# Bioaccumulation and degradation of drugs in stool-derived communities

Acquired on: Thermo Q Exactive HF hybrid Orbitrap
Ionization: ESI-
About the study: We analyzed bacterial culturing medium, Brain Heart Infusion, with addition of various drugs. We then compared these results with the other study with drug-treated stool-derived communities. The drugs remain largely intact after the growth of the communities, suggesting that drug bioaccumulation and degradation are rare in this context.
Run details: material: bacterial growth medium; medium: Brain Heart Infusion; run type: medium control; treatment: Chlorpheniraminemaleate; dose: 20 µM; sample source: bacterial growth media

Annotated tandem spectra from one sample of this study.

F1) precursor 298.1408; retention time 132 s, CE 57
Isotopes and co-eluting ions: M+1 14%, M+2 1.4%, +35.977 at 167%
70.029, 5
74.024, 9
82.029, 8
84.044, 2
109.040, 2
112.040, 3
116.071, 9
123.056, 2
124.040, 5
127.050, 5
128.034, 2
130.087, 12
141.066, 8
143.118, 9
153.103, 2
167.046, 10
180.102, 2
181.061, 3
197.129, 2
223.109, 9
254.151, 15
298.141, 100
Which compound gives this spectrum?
The ion is C13H20N3O5-. Possibly formed in the source. (p = 0.93).
Peak formulas, by exact mass: 70.029 = C3H4NO-; 74.024 = C2H4NO2-; 82.029 = C4H4NO-; 84.044 = C4H6NO-; 109.040 = C5H5N2O-; 112.040 = C5H6NO2-; 116.071 = C5H10NO2-; 123.056 = C6H7N2O-; 124.040 = C6H6NO2-; 127.050 = C5H7N2O2-; 128.034 = C5H6NO3-; 130.087 = C6H12NO2-; 141.066 = C6H9N2O2-; 143.118 = C7H15N2O-; 153.103 = C8H13N2O-; 167.046 = C7H7N2O3-; 180.102 = C10H14NO2-; 181.061 = C8H9N2O3-; 197.129 = C10H17N2O2-; 223.109 = C11H15N2O3- (loss of C2H5NO2); 254.151 = C12H20N3O3- (loss of CO2); 298.141 = precursor

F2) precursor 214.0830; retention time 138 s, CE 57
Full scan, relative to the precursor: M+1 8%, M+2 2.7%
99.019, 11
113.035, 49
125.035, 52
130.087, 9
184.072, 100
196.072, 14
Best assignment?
C8H12N3O4-; most likely C8H13N3O4 as [M-H]-. No structure assigned. Likely class: Carboxylic acids and derivatives. (p = 0.90).
Structure candidates for C8H13N3O4 [M-H]-, most likely first: NC(=O)CCC1NC(=O)C(CO)NC1=O (in silico), p=0.07; CC1NC(=O)C(CO)NC(=O)CNC1=O (in silico), p=0.04; CC1NC(=O)CNC(=O)C(CO)NC1=O (in silico), p=0.03; none of these, p=0.86
Peak formulas, by exact mass: 99.019 = C3H3N2O2-; 113.035 = C4H5N2O2-; 125.035 = C5H5N2O2- (loss of C3H7NO2); 130.087 = C6H12NO2- (loss of C2N2O2); 184.072 = C7H10N3O3- (loss of CH2O); 196.072 = C8H10N3O3- (loss of H2O)

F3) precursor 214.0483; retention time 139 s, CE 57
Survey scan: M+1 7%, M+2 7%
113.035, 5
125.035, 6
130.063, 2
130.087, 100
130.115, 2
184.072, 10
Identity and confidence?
Unknown.

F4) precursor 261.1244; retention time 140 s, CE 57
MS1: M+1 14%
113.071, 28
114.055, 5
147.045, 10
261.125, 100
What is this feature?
The ion is C14H17N2O3-. Likely class: Carboxylic acids and derivatives. (p = 0.99).
Peak formulas, by exact mass: 113.071 = C5H9N2O-; 114.055 = C5H8NO2-; 147.045 = C9H7O2-; 261.125 = precursor

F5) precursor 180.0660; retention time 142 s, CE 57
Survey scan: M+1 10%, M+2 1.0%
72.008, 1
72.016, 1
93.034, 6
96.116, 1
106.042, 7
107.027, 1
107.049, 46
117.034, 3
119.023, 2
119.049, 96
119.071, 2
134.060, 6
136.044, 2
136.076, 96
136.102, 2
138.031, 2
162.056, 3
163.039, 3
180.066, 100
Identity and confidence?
The ion is C9H10NO3-. (p = 0.92).
Peak formulas, by exact mass: 93.034 = C6H5O- (loss of C3H5NO2); 107.049 = C7H7O- (loss of C2H3NO2); 119.049 = C8H7O- (loss of CH3NO2); 134.060 = C8H8NO- (loss of CH2O2); 136.076 = C8H10NO- (loss of CO2); 180.066 = precursor

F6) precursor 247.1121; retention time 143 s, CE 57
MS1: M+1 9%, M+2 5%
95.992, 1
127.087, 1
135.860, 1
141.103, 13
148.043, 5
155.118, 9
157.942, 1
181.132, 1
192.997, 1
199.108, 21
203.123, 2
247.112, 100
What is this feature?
The ion is C10H19N2O3S-. Likely class: Carboxylic acids and derivatives. (p = 1.00).
Peak formulas, by exact mass: 127.087 = C6H11N2O-; 141.103 = C7H13N2O-; 148.043 = C5H10NO2S- (loss of C5H9NO); 155.118 = C8H15N2O- (loss of C2H4O2S); 181.132 = C10H17N2O- (loss of H2O2S); 199.108 = C9H15N2O3- (loss of CH4S); 203.123 = C9H19N2OS- (loss of CO2); 247.112 = precursor

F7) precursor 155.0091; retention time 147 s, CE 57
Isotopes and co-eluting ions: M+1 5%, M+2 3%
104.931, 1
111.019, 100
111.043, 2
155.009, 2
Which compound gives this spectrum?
C5H3N2O4-; most likely C5H4N2O4 as [M-H]-. No structure assigned. (p = 0.97).
Structure candidates for C5H4N2O4 [M-H]-, most likely first: Orotic acid, O=C(O)c1cc(O)nc(O)n1, p=0.36; 1H-pyrazole-3,5-dicarboxylic acid, O=C(O)c1cc(C(=O)O)[nH]n1, p=0.05; 2,4-dihydroxypyrimidine-5-carboxylic acid, O=C(O)c1c[nH]c(=O)[nH]c1=O, p=0.04; none of these, p=0.55
Peak formulas, by exact mass: 111.019 = C4H3N2O2- (loss of CO2); 155.009 = precursor

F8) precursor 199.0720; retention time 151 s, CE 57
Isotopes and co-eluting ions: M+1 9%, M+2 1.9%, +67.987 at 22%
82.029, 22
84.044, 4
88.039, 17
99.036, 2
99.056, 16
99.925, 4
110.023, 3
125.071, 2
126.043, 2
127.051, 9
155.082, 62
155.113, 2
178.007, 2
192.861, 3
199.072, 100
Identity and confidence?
The ion is C8H11N2O4-. (p = 1.00).
Peak formulas, by exact mass: 82.029 = C4H4NO-; 84.044 = C4H6NO-; 88.039 = C3H6NO2-; 99.056 = C4H7N2O-; 110.023 = C5H4NO2- (loss of C3H7NO2); 127.051 = C5H7N2O2- (loss of C3H4O2); 155.082 = C7H11N2O2- (loss of CO2); 199.072 = precursor

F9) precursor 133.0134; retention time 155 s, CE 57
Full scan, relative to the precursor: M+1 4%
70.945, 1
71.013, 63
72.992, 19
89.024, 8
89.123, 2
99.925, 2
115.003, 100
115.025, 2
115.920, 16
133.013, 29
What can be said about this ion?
The ion is C4H5O5-. (p = 0.92).
Peak formulas, by exact mass: 71.013 = C3H3O2- (loss of CH2O3); 72.992 = C2HO3- (loss of C2H4O2); 89.024 = C3H5O3- (loss of CO2); 115.003 = C4H3O4- (loss of H2O); 133.013 = precursor

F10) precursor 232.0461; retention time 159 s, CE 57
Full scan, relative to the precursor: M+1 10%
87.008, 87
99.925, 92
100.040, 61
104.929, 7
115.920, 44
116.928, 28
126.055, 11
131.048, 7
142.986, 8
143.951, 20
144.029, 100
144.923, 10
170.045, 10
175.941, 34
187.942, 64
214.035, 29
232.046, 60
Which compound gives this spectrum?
C8H10NO7-; most likely C8H11NO7 as [M-H]-. No structure assigned. (p = 0.98).
Peak formulas, by exact mass: 87.008 = C3H3O3-; 100.040 = C4H6NO2-; 126.055 = C6H8NO2-; 144.029 = C5H6NO4- (loss of C3H4O3); 170.045 = C7H8NO4- (loss of CH2O3); 214.035 = C8H8NO6- (loss of H2O); 232.046 = precursor

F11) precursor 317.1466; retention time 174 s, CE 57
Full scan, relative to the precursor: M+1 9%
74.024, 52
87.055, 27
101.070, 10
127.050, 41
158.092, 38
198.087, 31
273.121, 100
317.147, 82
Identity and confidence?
C12H21N4O6-; most likely C12H22N4O6 as [M-H]-. No structure assigned. (p = 0.99).
Structure candidates for C12H22N4O6 [M-H]-, most likely first: Ala-Gln-Thr, CC(N)C(=O)NC(CCC(N)=O)C(=O)NC(C(=O)O)C(C)O, p=0.07; Gln-Ala-Thr, CC(NC(=O)C(N)CCC(N)=O)C(=O)NC(C(=O)O)C(C)O, p=0.03; none of these, p=0.90
Peak formulas, by exact mass: 74.024 = C2H4NO2-; 87.055 = C3H7N2O-; 101.070 = C4H9N2O-; 127.050 = C5H7N2O2-; 158.092 = C6H12N3O2-; 198.087 = C8H12N3O3-; 273.121 = C10H17N4O5- (loss of C2H4O); 317.147 = precursor

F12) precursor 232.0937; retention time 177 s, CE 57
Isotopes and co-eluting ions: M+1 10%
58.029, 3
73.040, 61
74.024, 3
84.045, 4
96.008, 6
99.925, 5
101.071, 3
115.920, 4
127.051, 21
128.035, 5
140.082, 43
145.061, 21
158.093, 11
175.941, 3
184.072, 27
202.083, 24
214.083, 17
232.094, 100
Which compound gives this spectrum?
The ion is C8H14N3O5-. Likely class: Carboxylic acids and derivatives. (p = 1.00).
Peak formulas, by exact mass: 58.029 = C2H4NO-; 73.040 = C2H5N2O-; 74.024 = C2H4NO2-; 84.045 = C4H6NO-; 96.008 = C4H2NO2-; 101.071 = C4H9N2O-; 127.051 = C5H7N2O2-; 128.035 = C5H6NO3-; 140.082 = C6H10N3O- (loss of C2H4O4); 145.061 = C5H9N2O3- (loss of C3H5NO2); 158.093 = C6H12N3O2- (loss of C2H2O3); 184.072 = C7H10N3O3- (loss of CH4O2); 202.083 = C7H12N3O4- (loss of CH2O); 214.083 = C8H12N3O4- (loss of H2O); 232.094 = precursor
